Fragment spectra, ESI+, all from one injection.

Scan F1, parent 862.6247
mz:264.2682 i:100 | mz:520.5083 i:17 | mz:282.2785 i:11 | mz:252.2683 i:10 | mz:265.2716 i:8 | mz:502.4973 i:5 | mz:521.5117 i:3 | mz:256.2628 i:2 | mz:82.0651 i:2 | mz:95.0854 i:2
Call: Hex2Cer 18:1;O2/16:0, C46H87NO13, [M+H]+ (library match). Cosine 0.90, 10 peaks. Retention 623 s.
Assigned peaks: m/z 82.0651 C5H8N+; m/z 95.0854 C7H11+; m/z 252.2683 C17H34N+; m/z 256.2628 C16H34NO+; m/z 264.2682 C18H34N+; m/z 282.2785 C18H36NO+; m/z 502.4973 C34H64NO+; m/z 520.5083 C34H66NO2+

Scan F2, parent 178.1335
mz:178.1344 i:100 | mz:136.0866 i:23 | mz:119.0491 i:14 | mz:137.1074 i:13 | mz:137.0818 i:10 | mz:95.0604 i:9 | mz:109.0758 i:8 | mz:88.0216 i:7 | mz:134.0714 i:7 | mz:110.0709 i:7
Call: Composition C10H16N3+; not identified further. Confidence 0.92. Retention 629 s.
Assigned peaks: m/z 95.0604 C5H7N2+; m/z 109.0758 C6H9N2+; m/z 110.0709 C5H8N3+; m/z 134.0714 C7H8N3+; m/z 136.0866 C7H10N3+; m/z 137.1074 C8H13N2+; m/z 178.1344 C10H16N3+ (precursor)

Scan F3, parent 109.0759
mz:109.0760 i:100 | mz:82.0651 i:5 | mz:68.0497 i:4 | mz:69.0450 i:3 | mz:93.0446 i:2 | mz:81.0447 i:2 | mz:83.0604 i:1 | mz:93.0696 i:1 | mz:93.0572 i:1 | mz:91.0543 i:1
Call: Composition C6H9N2+; not identified further. Confidence 1.00. Retention 655 s.
Assigned peaks: m/z 68.0497 C4H6N+; m/z 69.0450 C3H5N2+; m/z 81.0447 C4H5N2+; m/z 82.0651 C5H8N+; m/z 83.0604 C4H7N2+; m/z 93.0446 C5H5N2+; m/z 93.0572 C6H7N+•; m/z 109.0760 C6H9N2+ (precursor)

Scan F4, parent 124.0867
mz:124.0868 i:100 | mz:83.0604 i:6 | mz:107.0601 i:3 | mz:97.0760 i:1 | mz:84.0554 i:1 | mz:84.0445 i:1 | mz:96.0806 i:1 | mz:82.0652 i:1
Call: Composition C6H10N3+; not identified further. Confidence 1.00. Retention 645 s.
Assigned peaks: m/z 82.0652 C5H8N+; m/z 83.0604 C4H7N2+; m/z 84.0554 C3H6N3+; m/z 97.0760 C5H9N2+; m/z 107.0601 C6H7N2+; m/z 124.0868 C6H10N3+ (precursor)

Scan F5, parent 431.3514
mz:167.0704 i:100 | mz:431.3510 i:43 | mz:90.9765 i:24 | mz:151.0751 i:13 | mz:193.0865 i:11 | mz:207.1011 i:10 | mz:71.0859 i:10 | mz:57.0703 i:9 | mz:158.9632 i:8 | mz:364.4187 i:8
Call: Best ion formula, uncertain: C28H47O3+. Confidence 0.68. Retention 653 s.
Assigned peaks: m/z 57.0703 C4H9+; m/z 71.0859 C5H11+; m/z 151.0751 C9H11O2+; m/z 167.0704 C9H11O3+; m/z 193.0865 C11H13O3+; m/z 207.1011 C12H15O3+; m/z 431.3510 C28H47O3+ (precursor)

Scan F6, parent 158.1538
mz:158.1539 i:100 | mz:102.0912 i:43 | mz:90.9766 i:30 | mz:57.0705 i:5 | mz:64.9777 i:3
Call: Likely formula C9H19NO ([M+H]+, ion C9H20NO+). Confidence 0.99. Retention 647 s.
Possible structures for C9H19NO [M+H]+ (probability): 3-methyl-N-(2-methylpropyl)butanamide, CC(C)CNC(=O)CC(C)C: 4%; N,N-dibutylformamide, CCCCN(C=O)CCCC: 4%; N-(2-methylpropyl)pentanamide, CCCCC(=O)NCC(C)C: 4%; none of these: 88%
Assigned peaks: m/z 57.0705 C4H9+; m/z 102.0912 C5H12NO+; m/z 158.1539 C9H20NO+ (precursor)

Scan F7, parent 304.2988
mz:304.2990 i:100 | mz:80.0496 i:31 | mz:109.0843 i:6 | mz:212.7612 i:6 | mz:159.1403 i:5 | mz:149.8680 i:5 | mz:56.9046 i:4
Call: Composition C21H38N+; not identified further. Class: Pyridines and derivatives. Confidence 0.96. Retention 626 s.
Assigned peaks: m/z 80.0496 C5H6N+; m/z 304.2990 C21H38N+ (precursor)

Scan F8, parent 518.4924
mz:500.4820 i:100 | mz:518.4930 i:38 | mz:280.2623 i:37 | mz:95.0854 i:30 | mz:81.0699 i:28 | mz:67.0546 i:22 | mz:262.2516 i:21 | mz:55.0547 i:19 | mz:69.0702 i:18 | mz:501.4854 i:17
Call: Composition C34H64NO2+; not identified further. Confidence 0.93. Retention 644 s.
Assigned peaks: m/z 55.0547 C4H7+; m/z 67.0546 C5H7+; m/z 69.0702 C5H9+; m/z 81.0699 C6H9+; m/z 95.0854 C7H11+; m/z 280.2623 C18H34NO+; m/z 500.4820 C34H62NO+; m/z 518.4930 C34H64NO2+ (precursor)

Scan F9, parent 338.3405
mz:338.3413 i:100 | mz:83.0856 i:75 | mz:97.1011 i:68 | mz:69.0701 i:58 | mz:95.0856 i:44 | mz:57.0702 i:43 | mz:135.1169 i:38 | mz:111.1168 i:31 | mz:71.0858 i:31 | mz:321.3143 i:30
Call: [M+H]+ of FA 22:1 amide, C22H43NO; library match, given at the level the spectrum supports. Retention 621 s.
Assigned peaks: m/z 57.0702 C4H9+; m/z 69.0701 C5H9+; m/z 71.0858 C5H11+; m/z 83.0856 C6H11+; m/z 95.0856 C7H11+; m/z 97.1011 C7H13+; m/z 111.1168 C8H15+; m/z 135.1169 C10H15+; m/z 321.3143 C22H41O+; m/z 338.3413 C22H44NO+ (precursor)

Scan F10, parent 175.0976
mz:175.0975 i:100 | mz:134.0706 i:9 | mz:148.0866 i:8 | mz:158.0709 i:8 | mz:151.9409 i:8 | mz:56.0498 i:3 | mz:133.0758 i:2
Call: Composition C9H11N4+; not identified further. Confidence 1.00. Retention 630 s.
Assigned peaks: m/z 56.0498 C3H6N+; m/z 133.0758 C8H9N2+; m/z 134.0706 C7H8N3+; m/z 148.0866 C8H10N3+; m/z 158.0709 C9H8N3+; m/z 175.0975 C9H11N4+ (precursor)

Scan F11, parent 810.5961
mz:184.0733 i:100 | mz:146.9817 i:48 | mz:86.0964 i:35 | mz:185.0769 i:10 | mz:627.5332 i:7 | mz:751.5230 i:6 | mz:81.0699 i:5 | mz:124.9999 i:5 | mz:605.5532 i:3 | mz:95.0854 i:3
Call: Likely formula C46H84NO8P ([M+H]+, ion C46H85NO8P+). Class: Glycerophospholipids. Confidence 0.91. Retention 622 s.
Assigned peaks: m/z 81.0699 C6H9+; m/z 86.0964 C5H12N+; m/z 124.9999 C2H6O4P+; m/z 184.0733 C5H15NO4P+; m/z 627.5332 C41H71O4+

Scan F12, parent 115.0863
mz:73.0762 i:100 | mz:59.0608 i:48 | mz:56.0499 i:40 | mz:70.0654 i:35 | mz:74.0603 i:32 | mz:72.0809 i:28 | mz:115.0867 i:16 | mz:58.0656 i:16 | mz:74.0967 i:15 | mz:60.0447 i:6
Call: Composition C5H11N2O+; not identified further. Confidence 1.00. Retention 625 s.
Assigned peaks: m/z 56.0499 C3H6N+; m/z 58.0656 C3H8N+; m/z 59.0608 C2H7N2+; m/z 60.0447 C2H6NO+; m/z 70.0654 C4H8N+; m/z 72.0809 C4H10N+; m/z 73.0762 C3H9N2+; m/z 74.0603 C3H8NO+; m/z 115.0867 C5H11N2O+ (precursor)

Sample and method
Organism or sample type: Homo sapiens
Acquired on: Q Exactive
Material: serum (NIST SRM 1950)
Extract: 80% ethanol
Method: C18 Polar column, Q Exactive, LC-MS/MS
Dose: dilution factor 1
Project: NIST 1950 Serum SRM serial dilution analyzed with Feature Based Molecular Networking
Repository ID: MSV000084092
